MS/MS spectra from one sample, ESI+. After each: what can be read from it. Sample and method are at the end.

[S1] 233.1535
233.1538 999 C15H21O2+ (precursor)
173.1328 291 C13H17+ loss of C2H4O2
215.1433 249 C15H19O+ loss of H2O
187.1484 233 C14H19+ loss of CH2O2
159.1171 217 C12H15+ loss of C3H6O2
215.1071 214
59.0494 207 C3H7O+ loss of C12H14O
187.1122 196 C13H15O+ loss of C2H6O
145.1014 166 C11H13+ loss of C4H8O2
173.0966 149 C12H13O+ loss of C3H8O
175.1120 106 C12H15O+ loss of C3H6O
205.1224 96 C13H17O2+ loss of C2H4
119.0857 93 C9H11+ loss of C6H10O2
131.0857 93 C10H11+ loss of C5H10O2
177.0913 93 C11H13O2+ loss of C4H8
133.1013 90 C10H13+ loss of C5H8O2
215.0704 82
191.1432 80 C13H19O+ loss of C2H2O
191.1070 74 C12H15O2+ loss of C3H6
107.0858 71 C8H11+ loss of C7H10O2
197.1328 68 C15H17+ loss of 2 H2O
159.0806 68 C11H11O+ loss of C4H10O
95.0857 68 C7H11+ loss of C8H10O2
105.0701 66 C8H9+ loss of C7H12O2
171.1170 66 C13H15+ loss of C2H6O2
135.0806 62 C9H11O+ loss of C6H10O
149.0963 56 C10H13O+ loss of C5H8O
121.1012 53 C9H13+ loss of C6H8O2
93.0701 52 C7H9+ loss of C8H12O2
187.0758 51
81.0700 49 C6H9+ loss of C9H12O2
147.1172 48 C11H15+ loss of C4H6O2
163.1118 48 C11H15O+ loss of C4H6O
163.0758 47 C10H11O2+ loss of C5H10
189.1276 46 C13H17O+ loss of C2H4O
161.0964 42 C11H13O+ loss of C4H8O
The ion is C15H21O2+. Estimated probability 1.00. tR 15.2 min.

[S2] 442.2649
117.0548 999 C5H9O3+
59.0494 601 C3H7O+
131.0705 259 C6H11O3+
103.0392 119 C4H7O3+
89.0599 87 C4H9O2+
87.0443 87 C4H7O2+
133.0862 59 C6H13O3+
175.0970 56 C8H15O4+
103.0756 55 C5H11O2+
57.0338 35
117.0912 34
299.1029 33
73.0285 20
Ion C19H40NO10+, likely [M+NH4]+ of C19H36O10; structure open. Estimated probability 0.92. tR 15.6 min.

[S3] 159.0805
159.0807 999 C11H11O+ (precursor)
131.0857 373 C10H11+ loss of CO
117.0700 306 C9H9+ loss of C2H2O
91.0544 43 C7H7+ loss of C4H4O
141.0911 42
141.0700 37 C11H9+ loss of H2O
144.0936 30
144.0570 25
105.0701 22 C8H9+ loss of C3H2O
129.0698 15
55.0545 14
72.0445 12
69.0700 11
131.0492 10
115.0544 9
103.0544 9
81.0699 9
119.0857 9
98.9843 9
The ion is C11H11O+. Estimated probability 0.99. tR 15.8 min.

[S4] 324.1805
69.0700 999 C5H9+
306.1708 690 C17H24NO4+ loss of H2O
289.1802 598
115.0755 546 C6H11O2+
81.0701 450 C6H9+
224.1265 447
62.9820 404
229.1226 363 C15H17O2+ loss of C2H9NO3
306.2055 352
209.1173 348 C12H17O3+ loss of C5H9NO2
278.1757 339 C16H24NO3+ loss of CH2O2
135.0806 326 C9H11O+ loss of C8H15NO4
207.0069 293
306.1127 293
125.0963 291 C8H13O+ loss of C9H13NO4
95.0857 290 C7H11+
161.0961 282 C11H13O+ loss of C6H13NO4
261.1483 275 C16H21O3+ loss of CH5NO2
250.1996 274
210.1104 271
261.1850 261
264.1599 257 C15H22NO3+ loss of C2H4O2
97.0651 250 C6H9O+
324.1808 248 C17H26NO5+ (precursor)
123.0807 243 C8H11O+
163.0757 242 C10H11O2+ loss of C7H15NO3
219.1376 235 C14H19O2+ loss of C3H7NO3
257.1186 228 C16H17O3+ loss of CH9NO2
159.1172 227 C12H15+ loss of C5H11NO5
179.1070 227 C11H15O2+ loss of C6H11NO3
139.0755 225 C8H11O2+ loss of C9H15NO3
107.0858 218 C8H11+
71.0493 217 C4H7O+
191.1066 215 C12H15O2+ loss of C5H11NO3
271.1349 214 C17H19O3+ loss of 2 H2O + NH3
133.1011 214 C10H13+ loss of C7H13NO5
The ion is C17H26NO5+. Estimated probability 0.93. tR 15.9 min.

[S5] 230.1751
198.1493 999 C11H20NO2+ loss of CH4O
134.0716 417
135.1171 324 C10H15+ loss of C2H9NO3
153.1278 272 C10H17O+ loss of C2H7NO2
212.1066 132
152.1437 113 C10H18N+ loss of C2H6O3
188.1074 97
170.1543 94 C10H20NO+ loss of C2H4O2
69.0701 85 C5H9+ loss of C7H15NO3
83.0858 78 C6H11+ loss of C6H13NO3
202.1232 78
97.0652 73 C6H9O+ loss of C6H15NO2
120.0561 69
163.1122 60 C11H15O+ loss of CH9NO2
184.1209 54
110.1050 50
111.0808 49 C7H11O+ loss of C5H13NO2
109.1016 48 C8H13+ loss of C4H11NO3
188.1156 46
202.1319 43
95.0857 40 C7H11+ loss of C5H13NO3
212.0710 38
81.0701 36
202.0871 36
170.1052 34
67.0544 34
212.1176 34
93.0701 33
186.1365 33
184.1131 32
212.1150 32
180.1389 29
187.0761 29
107.0860 29
85.0652 28
160.1203 28
Ion C12H24NO3+, likely [M+H]+ of C12H23NO3; structure open. Class: Fatty Acyls. Estimated probability 0.93. tR 15.3 min.

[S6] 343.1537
343.1540 999 C20H23O5+ (precursor)
325.1442 121 C20H21O4+ loss of H2O
307.1330 98 C20H19O3+ loss of 2 H2O
297.1484 84 C19H21O3+ loss of CH2O2
237.1276 77 C17H17O+ loss of C3H6O4
279.1384 72 C19H19O2+ loss of CH2O2 + H2O
116.1072 71
279.1019 55 C18H15O3+ loss of C2H8O2
297.1122 54 C18H17O4+ loss of C2H6O
253.1226 46 C17H17O2+ loss of C3H6O3
255.1378 38 C17H19O2+ loss of C3H4O3
123.0443 37 C7H7O2+
325.1805 31
283.1328 28 C18H19O3+ loss of C2H4O2
311.1293 25 C19H19O4+ loss of CH4O
283.1693 24
239.1789 24
265.1228 24 C18H17O2+ loss of C2H6O3
298.1559 23 C19H22O3+•
235.1124 23 C17H15O+ loss of C3H8O4
137.0600 23 C8H9O2+
297.1832 23
117.1105 22
98.0965 19
251.1434 18 C18H19O+ loss of C2H4O4
269.1534 18 C18H21O2+ loss of C2H2O3
326.1504 18
261.1280 18 C19H17O+ loss of CH6O4
145.1013 17 C11H13+ loss of C9H10O5
173.0965 17 C12H13O+ loss of C8H10O4
72.0809 17
279.1745 17
119.0857 15 C9H11+
220.0972 15
211.1119 15 C15H15O+ loss of C5H8O4
209.1327 14 C16H17+ loss of C4H6O5
The ion is C20H23O5+. Estimated probability 1.00. tR 15.6 min.

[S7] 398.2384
117.0549 999 C5H9O3+
59.0494 669 C3H7O+
131.0706 395 C6H11O3+
89.0599 137 C4H9O2+
103.0393 122 C4H7O3+
103.0757 88 C5H11O2+
133.0861 64 C6H13O3+
117.0914 49 C6H13O2+
87.0443 31
175.0971 27
380.1523 23
77.0598 23
99.0807 21
253.0798 20
Ion C17H36NO9+, likely [M+NH4]+ of C17H32O9; structure open. Class: Carboxylic acids and derivatives. Estimated probability 0.90. tR 15.3 min.

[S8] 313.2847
171.1494 999 C9H19N2O+ loss of C9H18O
154.1228 731 C9H16NO+ loss of C9H21NO
109.1013 32
The ion is C18H37N2O2+. Estimated probability 0.96. tR 15.9 min.

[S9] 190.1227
190.1228 999 C12H16NO+ (precursor)
145.1013 745 C11H13+ loss of CH3NO
173.0963 707 C12H13O+ loss of NH3
145.0650 282 C10H9O+ loss of C2H7N
119.0857 97 C9H11+ loss of C3H5NO
117.0700 57 C9H9+ loss of C3H7NO
147.1169 50 C11H15+ loss of HNCO
84.0445 43 C4H6NO+ loss of C8H10
148.1123 40 C10H14N+ loss of C2H2O
144.0572 18
120.0558 17
105.0701 16
The ion is C12H16NO+. Estimated probability 1.00. tR 16.2 min.

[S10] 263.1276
203.1070 999 C13H15O2+ loss of C2H4O2
263.1268 216 C15H19O4+ (precursor)
230.0068 169
161.0600 117 C10H9O2+ loss of C5H10O2
245.1537 102
217.1227 101 C14H17O2+ loss of CH2O2
245.1174 89 C15H17O3+ loss of H2O
217.1590 75
203.1431 61
245.0303 60
191.0706 48 C11H11O3+ loss of C4H8O
245.0558 44
221.1174 42 C13H17O3+ loss of C2H2O
220.1460 41
175.1121 41 C12H15O+ loss of C3H4O3
203.0713 38
189.1279 36
161.0963 35
221.1539 35
147.0806 33
199.1122 29
159.1169 28
185.1326 28
171.1171 27
157.1016 27
133.1015 27
107.0857 26
199.1482 26
137.0963 25
206.0576 23
227.1437 22
95.0857 22
161.1329 22
207.1017 22
189.0915 21
149.0600 20
The ion is C15H19O4+. Estimated probability 1.00. tR 15.5 min.

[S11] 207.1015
147.1171 999
207.1019 977 C12H15O3+ (precursor)
161.1327 919
189.1277 707
133.1013 421 C10H13+ loss of C2H2O3
119.0858 388 C9H11+ loss of C3H4O3
149.0964 370 C10H13O+ loss of C2H2O2
161.0963 331 C11H13O+ loss of CH2O2
165.1276 262
121.1014 242 C9H13+ loss of C3H2O3
107.0857 238 C8H11+ loss of C4H4O3
105.0701 232 C8H9+ loss of C4H6O3
189.0913 231 C12H13O2+ loss of H2O
179.1431 230
147.0806 230 C10H11O+ loss of C2H4O2
151.0757 214 C9H11O2+ loss of C3H4O
123.0807 182 C8H11O+ loss of C4H4O2
175.0757 182 C11H11O2+ loss of CH4O
137.0965 157 C9H13O+ loss of C3H2O2
81.0700 155 C6H9+ loss of C6H6O3
179.1068 154 C11H15O2+ loss of CO
171.1170 152
95.0858 149 C7H11+ loss of C5H4O3
145.1015 140 C11H13+ loss of CH2O3
165.0914 135 C10H13O2+ loss of C2H2O
93.0702 126 C7H9+ loss of C5H6O3
109.0649 119 C7H9O+ loss of C5H6O2
109.1013 116 C8H13+ loss of C4H2O3
69.0337 105 C4H5O+ loss of C8H10O2
69.0700 101 C5H9+ loss of C7H6O3
189.1644 98
123.1171 98 C9H15+ loss of C3O3
137.0600 94 C8H9O2+ loss of C4H6O
135.1170 92 C10H15+ loss of C2O3
163.1122 91 C11H15O+ loss of CO2
91.0543 82 C7H7+ loss of C5H8O3
The ion is C12H15O3+. Estimated probability 0.99. tR 16.1 min.

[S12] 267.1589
267.1579 999 C15H23O4+ (precursor)
249.1487 303 C15H21O3+ loss of H2O
203.1433 269 C14H19O+ loss of CH2O2 + H2O
221.1538 244 C14H21O2+ loss of CH2O2
235.0967 133
107.0856 116 C8H11+ loss of C7H12O4
231.1381 115 C15H19O2+ loss of 2 H2O
177.1278 115 C12H17O+ loss of C3H6O3
175.1120 104 C12H15O+ loss of C3H8O3
203.0893 93
161.1327 90 C12H17+ loss of C3H6O4
95.0857 82 C7H11+ loss of C8H12O4
111.0807 82 C7H11O+ loss of C8H12O3
69.0336 81 C4H5O+ loss of C11H18O3
249.0936 78
221.1331 77
175.1485 75 C13H19+ loss of C2H4O4
133.1014 71 C10H13+ loss of C5H10O4
161.0963 71 C11H13O+ loss of C4H10O3
123.0805 70 C8H11O+ loss of C7H12O3
119.0856 70 C9H11+ loss of C6H12O4
185.1326 69 C14H17+ loss of CH6O4
125.0963 68 C8H13O+ loss of C7H10O3
121.1014 64 C9H13+ loss of C6H10O4
97.0650 64 C6H9O+ loss of C9H14O3
109.0650 64 C7H9O+ loss of C8H14O3
221.1191 62
93.0699 61 C7H9+ loss of C8H14O4
145.1012 60 C11H13+ loss of C4H10O4
137.0963 59 C9H13O+ loss of C6H10O3
157.1013 59 C12H13+ loss of C3H10O4
189.1277 58 C13H17O+ loss of C2H6O3
225.1280 58
109.1013 57 C8H13+ loss of C7H10O4
179.1070 56 C11H15O2+ loss of C4H8O2
159.1172 55 C12H15+ loss of C3H8O4
The ion is C15H23O4+. Class: Prenol lipids. Estimated probability 1.00. tR 15.5 min.

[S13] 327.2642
185.1288 999 C9H17N2O2+ loss of C9H18O
151.0756 706 C9H11O2+ loss of C9H24N2O
309.2538 587 C18H33N2O2+ loss of H2O
109.1014 494 C8H13+
173.1176 349 C9H17O3+ loss of C9H18N2
292.2273 279 C18H30NO2+ loss of H2O + NH3
156.1386 256 C9H18NO+ loss of C9H17NO2
126.0916 248 C7H12NO+
172.1335 241 C9H18NO2+ loss of C9H17NO
275.2007 226
168.1022 194 C9H14NO2+ loss of C9H21NO
150.0916 152 C9H12NO+ loss of C9H23NO2
247.2059 121 C17H27O+ loss of CH8N2O2
327.2650 113 C18H35N2O3+ (precursor)
127.1120 101 C8H15O+
149.0963 101 C10H13O+ loss of C8H22N2O2
183.1495 99 C10H19N2O+ loss of C8H16O2
166.1229 97 C10H16NO+ loss of C8H19NO2
137.0963 88 C9H13O+ loss of C9H22N2O2
293.2115 78
184.1335 70 C10H18NO2+ loss of C8H17NO
156.1023 67 C8H14NO2+ loss of C10H21NO
155.1069 66 C9H15O2+ loss of C9H20N2O
121.1014 61 C9H13+
291.2433 60 C18H31N2O+ loss of 2 H2O
57.0702 55 C4H9+
154.1593 53 C10H20N+ loss of C8H15NO3
179.1433 50 C12H19O+ loss of C6H16N2O2
274.2168 49 C18H28NO+ loss of 2 H2O + NH3
139.0757 46 C8H11O2+ loss of C10H24N2O
172.1696 42 C10H22NO+ loss of C8H13NO2
310.2373 42 C18H32NO3+ loss of NH3
167.1069 40 C10H15O2+ loss of C8H20N2O
147.1171 40
95.0857 39
109.0651 38
Ion C18H35N2O3+, likely [M+H]+ of C18H34N2O3; structure open. Estimated probability 0.95. tR 15.3 min.

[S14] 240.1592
205.1227 999 C13H17O2+ loss of H2O + NH3
240.1597 690 C13H22NO3+ (precursor)
222.1483 515 C13H20NO2+ loss of H2O
163.0757 336 C10H11O2+ loss of C3H11NO
159.1171 295 C12H15+ loss of CH7NO3
223.1694 226
121.1014 166 C9H13+ loss of C4H9NO3
194.1543 139 C12H20NO+ loss of CH2O2
95.0856 122 C7H11+ loss of C6H11NO3
81.0700 110 C6H9+ loss of C7H13NO3
109.1013 91 C8H13+ loss of C5H9NO3
107.0857 85 C8H11+ loss of C5H11NO3
194.1267 82
198.0912 81
177.1640 80
69.0700 79 C5H9+ loss of C8H13NO3
180.1106 78
139.1121 75 C9H15O+ loss of C4H7NO2
168.0329 75
123.0806 73 C8H11O+ loss of C5H11NO2
180.1386 72 C11H18NO+ loss of C2H4O2
209.2203 69
112.9473 60
57.0701 60 C4H9+ loss of C9H13NO3
99.0806 58 C6H11O+ loss of C7H11NO2
85.0648 57 C5H9O+ loss of C8H13NO2
235.2130 55
197.0968 54
63.0432 52 C2H7O2+ loss of C11H15NO
158.1952 49
184.8139 48
93.0702 48 C7H9+ loss of C6H13NO3
169.1014 47 C13H13+ loss of H9NO3
148.1207 47
84.0160 43
The ion is C13H22NO3+. Estimated probability 1.00. tR 15.7 min.

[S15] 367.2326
59.0494 999 C3H7O+
117.0548 948 C5H9O3+
180.0634 114
367.2292 47 C17H35O8+ (precursor)
182.0273 44
117.0912 31
349.1426 29
77.0597 23
126.0915 22
89.0599 22
Ion formula probably C17H35O8+. Estimated probability 0.51. tR 15.5 min.

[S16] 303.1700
150.0915 999 C9H12NO+ loss of C8H11NO2
126.0915 593 C7H12NO+ loss of C10H11NO2
178.0864 505 C10H12NO2+ loss of C7H11NO
108.0809 247 C7H10N+ loss of C10H13NO3
136.0759 222 C8H10NO+ loss of C9H13NO2
83.0856 218 C6H11+
275.1758 122 C16H23N2O2+ loss of CO
233.1650 81 C14H21N2O+ loss of C3H2O2
261.1603 78 C15H21N2O2+ loss of C2H2O
285.1621 69
55.0545 58 C4H7+
257.1535 49
134.0966 45 C9H12N+ loss of C8H11NO3
243.1380 28
285.1107 27
285.1845 22
121.0648 20
The ion is C17H23N2O3+. Estimated probability 0.99. tR 15.3 min.

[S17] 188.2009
188.2012 999 C11H26NO+ (precursor)
58.0654 343 C3H8N+ loss of C8H18O
62.0603 54 C2H8NO+ loss of C9H18
170.1906 33 C11H24N+ loss of H2O
71.0857 20 C5H11+ loss of C6H15NO
146.1049 18
160.1202 15
171.1982 13
57.0702 12
160.0755 10
173.0837 9
143.0857 8
85.1013 8
160.0838 7
Ion C11H26NO+, likely [M+H]+ of C11H25NO; structure open. Estimated probability 0.85. tR 15.8 min.

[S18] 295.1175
207.0655 999 C11H11O4+ loss of C4H8O2
249.1125 314 C14H17O4+ loss of CH2O2
295.1147 180 C15H19O6+ (precursor)
277.1071 84 C15H17O5+ loss of H2O
278.2198 77
277.1427 64
249.1486 62
231.1383 59
180.1466 56
277.1242 50
81.0701 47 C6H9+
95.0858 46 C7H11+
57.0702 43 C4H9+
179.1432 43 C12H19O+ loss of C3O5
263.1271 40
121.1014 37
107.0857 37
217.1227 35
120.0809 35
189.1278 35
235.1334 34
203.1434 33
93.0700 32
127.1120 30
109.1013 29
259.1332 29
119.0857 28
161.0963 28
277.1797 28
123.0806 28
133.1014 27
235.1125 27
235.1490 26
253.1221 25
69.0700 25
259.1694 25
Ion C15H19O6+, likely [M+H]+ of C15H18O6; structure open. Class: Isocoumarans. Estimated probability 0.94. tR 15.9 min.
Ranked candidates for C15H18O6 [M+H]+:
COc1c(C)c2c(c(O)c1CCC(C)C(=O)O)C(=O)OC2: 0.34
COc1c(CCC(C)C(=O)O)c(O)c(C)c2c1C(=O)OC2: 0.11
none of these: 0.55

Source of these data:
MS platform: Q Exactive HF
Study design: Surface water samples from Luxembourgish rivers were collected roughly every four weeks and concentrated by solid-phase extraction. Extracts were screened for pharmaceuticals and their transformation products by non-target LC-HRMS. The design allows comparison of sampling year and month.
Run details: setting: river, Luxembourg monitoring; extract: solid-phase extraction (HLB disk), acetonitrile/water 10:90; material: river surface water; method: LC-HRMS Q Exactive HF, positive mode
Data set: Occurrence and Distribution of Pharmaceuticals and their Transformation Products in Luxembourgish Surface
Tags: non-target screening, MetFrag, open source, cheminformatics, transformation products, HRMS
